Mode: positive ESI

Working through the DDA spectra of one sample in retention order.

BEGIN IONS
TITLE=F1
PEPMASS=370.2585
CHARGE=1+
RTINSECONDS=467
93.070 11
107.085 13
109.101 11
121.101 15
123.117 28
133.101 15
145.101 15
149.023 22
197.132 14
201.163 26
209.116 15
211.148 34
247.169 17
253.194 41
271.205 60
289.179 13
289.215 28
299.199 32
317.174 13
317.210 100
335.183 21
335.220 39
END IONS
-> Ion C20H36NO5+, likely [M+NH4]+ of C20H32O5; structure open.
Assigned peaks: 93.070: C7H9+; 107.085: C8H11+; 109.101: C8H13+; 123.117: C9H15+; 149.023: C8H5O3+; 197.132: C15H17+; 201.163: C15H21+; 209.116: C12H17O3+; 253.194: C19H25+; 271.205: C19H27O+ (loss of CH9NO4); 289.179: C18H25O3+ (loss of C2H11NO2); 317.210: C20H29O3+ (loss of 2 H2O + NH3)

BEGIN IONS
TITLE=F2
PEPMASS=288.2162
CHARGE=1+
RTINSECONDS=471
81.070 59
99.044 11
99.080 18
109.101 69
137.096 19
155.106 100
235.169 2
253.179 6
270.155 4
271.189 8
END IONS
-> Ion formula C15H30NO4+; adduct and structure open.
Assigned peaks: 81.070: C6H9+; 99.044: C5H7O2+; 99.080: C6H11O+; 109.101: C8H13+; 137.096: C9H13O+; 155.106: C9H15O2+; 253.179: C15H25O3+ (loss of H2O + NH3); 271.189: C15H27O4+ (loss of NH3)

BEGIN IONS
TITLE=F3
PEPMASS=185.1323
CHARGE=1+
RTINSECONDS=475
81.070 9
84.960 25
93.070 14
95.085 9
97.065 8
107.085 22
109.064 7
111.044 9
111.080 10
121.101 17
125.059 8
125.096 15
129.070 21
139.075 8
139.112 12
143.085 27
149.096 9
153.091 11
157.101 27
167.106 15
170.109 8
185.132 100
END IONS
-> Ion formula C14H17+; adduct and structure open.
Assigned peaks: 81.070: C6H9+; 93.070: C7H9+ (loss of C7H8); 95.085: C7H11+ (loss of C7H6); 107.085: C8H11+ (loss of C6H6); 129.070: C10H9+ (loss of C4H8); 143.085: C11H11+ (loss of C3H6); 157.101: C12H13+ (loss of C2H4); 170.109: C13H14+•; 185.132: C14H17+ precursor

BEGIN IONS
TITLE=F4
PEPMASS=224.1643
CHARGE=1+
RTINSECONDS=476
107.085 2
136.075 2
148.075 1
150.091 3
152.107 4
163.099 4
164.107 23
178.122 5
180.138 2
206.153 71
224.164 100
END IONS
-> Ion C13H22NO2+, likely [M+H]+ of C13H21NO2; structure open.
Assigned peaks: 150.091: C9H12NO+ (loss of C4H10O); 152.107: C9H14NO+ (loss of C4H8O); 164.107: C10H14NO+ (loss of C3H8O); 178.122: C11H16NO+ (loss of C2H6O); 206.153: C13H20NO+ (loss of H2O); 224.164: C13H22NO2+ precursor

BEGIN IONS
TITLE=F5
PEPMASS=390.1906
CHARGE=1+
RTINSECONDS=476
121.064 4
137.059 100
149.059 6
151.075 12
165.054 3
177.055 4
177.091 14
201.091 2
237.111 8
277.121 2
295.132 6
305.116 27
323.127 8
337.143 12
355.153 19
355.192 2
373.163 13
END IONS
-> Putatively arctigenin (C21H24O6, [M+NH4]+): COc1ccc(CC2COC(=O)C2Cc2ccc(O)c(OC)c2)cc1OC. Class: Furanoid lignans.
Assigned peaks: 121.064: C8H9O+ methoxybenzyl; 137.059: C8H9O2+; 149.059: C9H9O2+; 151.075: C9H11O2+; 165.054: C9H9O3+; 177.091: C11H13O2+; 201.091: C13H13O2+; 237.111: C13H17O4+; 277.121: C19H17O2+; 295.132: C19H19O3+ (loss of C2H9NO3); 305.116: C20H17O3+ (loss of CH11NO3); 323.127: C20H19O4+ (loss of CH9NO2); 337.143: C21H21O4+ (loss of 2 H2O + NH3); 355.153: C21H23O5+ (loss of H2O + NH3); 373.163: C21H25O6+ (loss of NH3)

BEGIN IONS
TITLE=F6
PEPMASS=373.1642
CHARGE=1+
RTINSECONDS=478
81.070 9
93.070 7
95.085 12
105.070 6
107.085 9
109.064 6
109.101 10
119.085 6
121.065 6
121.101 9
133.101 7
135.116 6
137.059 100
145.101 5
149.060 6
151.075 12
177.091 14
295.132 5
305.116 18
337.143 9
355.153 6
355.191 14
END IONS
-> Ion formula C21H25O6+; adduct and structure open.
Assigned peaks: 81.070: C6H9+; 93.070: C7H9+; 95.085: C7H11+; 105.070: C8H9+; 107.085: C8H11+; 109.064: C7H9O+; 109.101: C8H13+; 119.085: C9H11+; 121.065: C8H9O+; 135.116: C10H15+; 137.059: C8H9O2+; 149.060: C9H9O2+; 151.075: C9H11O2+; 177.091: C11H13O2+; 295.132: C19H19O3+ (loss of C2H6O3); 305.116: C20H17O3+ (loss of CH8O3); 337.143: C21H21O4+ (loss of 2 H2O); 355.153: C21H23O5+ (loss of H2O)

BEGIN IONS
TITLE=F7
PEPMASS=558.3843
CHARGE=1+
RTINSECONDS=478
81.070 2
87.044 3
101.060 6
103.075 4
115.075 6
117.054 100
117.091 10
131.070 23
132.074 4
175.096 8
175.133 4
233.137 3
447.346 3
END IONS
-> Ion C26H56NO11+, likely [M+NH4]+ of C26H52O11; structure open.
Chance of each structure for C26H52O11 [M+NH4]+: CC(O)COC(C)COC(C)COC(C)COC(C)COC(C)COC(C)COC(C)COCC(=O)O (in silico), p=0.09; CC(CO)OCC(C)OCC(C)OCC(C)OCC(C)OCC(C)OCC(C)OCC(C)OCC(=O)O (in silico), p=0.03; not listed, p=0.88
Assigned peaks: 101.060: C5H9O2+; 115.075: C6H11O2+; 117.054: C5H9O3+; 117.091: C6H13O2+; 131.070: C6H11O3+; 175.096: C8H15O4+; 175.133: C9H19O3+

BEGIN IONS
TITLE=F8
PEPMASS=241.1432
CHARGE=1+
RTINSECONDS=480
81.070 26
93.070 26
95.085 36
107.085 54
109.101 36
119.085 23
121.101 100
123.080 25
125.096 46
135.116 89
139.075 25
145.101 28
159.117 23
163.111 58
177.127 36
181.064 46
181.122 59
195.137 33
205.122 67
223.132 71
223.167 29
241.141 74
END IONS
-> No confident match or formula.

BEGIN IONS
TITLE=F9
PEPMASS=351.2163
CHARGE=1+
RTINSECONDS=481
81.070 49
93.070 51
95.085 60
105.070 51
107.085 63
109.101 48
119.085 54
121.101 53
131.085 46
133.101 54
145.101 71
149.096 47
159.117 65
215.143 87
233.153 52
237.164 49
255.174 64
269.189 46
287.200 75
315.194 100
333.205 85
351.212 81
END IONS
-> Unknown.

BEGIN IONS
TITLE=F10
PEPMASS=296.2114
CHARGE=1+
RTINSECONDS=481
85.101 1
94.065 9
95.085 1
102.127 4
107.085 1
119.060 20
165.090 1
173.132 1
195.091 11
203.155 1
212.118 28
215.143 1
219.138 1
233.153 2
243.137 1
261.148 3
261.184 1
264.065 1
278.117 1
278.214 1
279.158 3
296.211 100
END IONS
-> Ion C19H26N3+, likely [M+H]+ of C19H25N3; structure open.
Assigned peaks: 85.101: C6H13+; 94.065: C6H8N+; 102.127: C6H16N+; 119.060: C7H7N2+; 195.091: C13H11N2+; 212.118: C13H14N3+ (loss of C6H12); 296.211: C19H26N3+ precursor

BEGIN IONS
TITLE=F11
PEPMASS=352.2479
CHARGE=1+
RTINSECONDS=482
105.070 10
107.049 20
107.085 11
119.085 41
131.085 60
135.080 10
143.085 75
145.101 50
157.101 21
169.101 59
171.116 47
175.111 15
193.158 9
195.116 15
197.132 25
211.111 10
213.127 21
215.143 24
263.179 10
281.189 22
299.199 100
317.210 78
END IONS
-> Ion C20H34NO4+, likely [M+NH4]+ of C20H30O4; structure open.
Assigned peaks: 105.070: C8H9+; 107.049: C7H7O+; 107.085: C8H11+; 119.085: C9H11+; 131.085: C10H11+; 135.080: C9H11O+; 143.085: C11H11+; 157.101: C12H13+; 169.101: C13H13+; 171.116: C13H15+; 175.111: C12H15O+; 193.158: C13H21O+; 263.179: C20H23+ (loss of H11NO4); 281.189: C20H25O+ (loss of H9NO3); 299.199: C20H27O2+ (loss of 2 H2O + NH3); 317.210: C20H29O3+ (loss of H2O + NH3)

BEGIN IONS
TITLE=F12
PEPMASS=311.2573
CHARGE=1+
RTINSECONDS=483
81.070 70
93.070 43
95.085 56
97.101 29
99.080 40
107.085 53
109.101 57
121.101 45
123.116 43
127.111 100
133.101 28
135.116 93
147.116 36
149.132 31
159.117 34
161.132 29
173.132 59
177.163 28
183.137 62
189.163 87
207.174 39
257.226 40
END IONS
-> Ion formula C19H35O3+; adduct and structure open.
Assigned peaks: 81.070: C6H9+; 93.070: C7H9+; 95.085: C7H11+; 97.101: C7H13+; 99.080: C6H11O+; 107.085: C8H11+; 109.101: C8H13+; 123.116: C9H15+; 127.111: C8H15O+; 135.116: C10H15+; 149.132: C11H17+; 161.132: C12H17+; 177.163: C13H21+; 183.137: C11H19O2+; 207.174: C14H23O+; 257.226: C19H29+ (loss of 3 H2O)
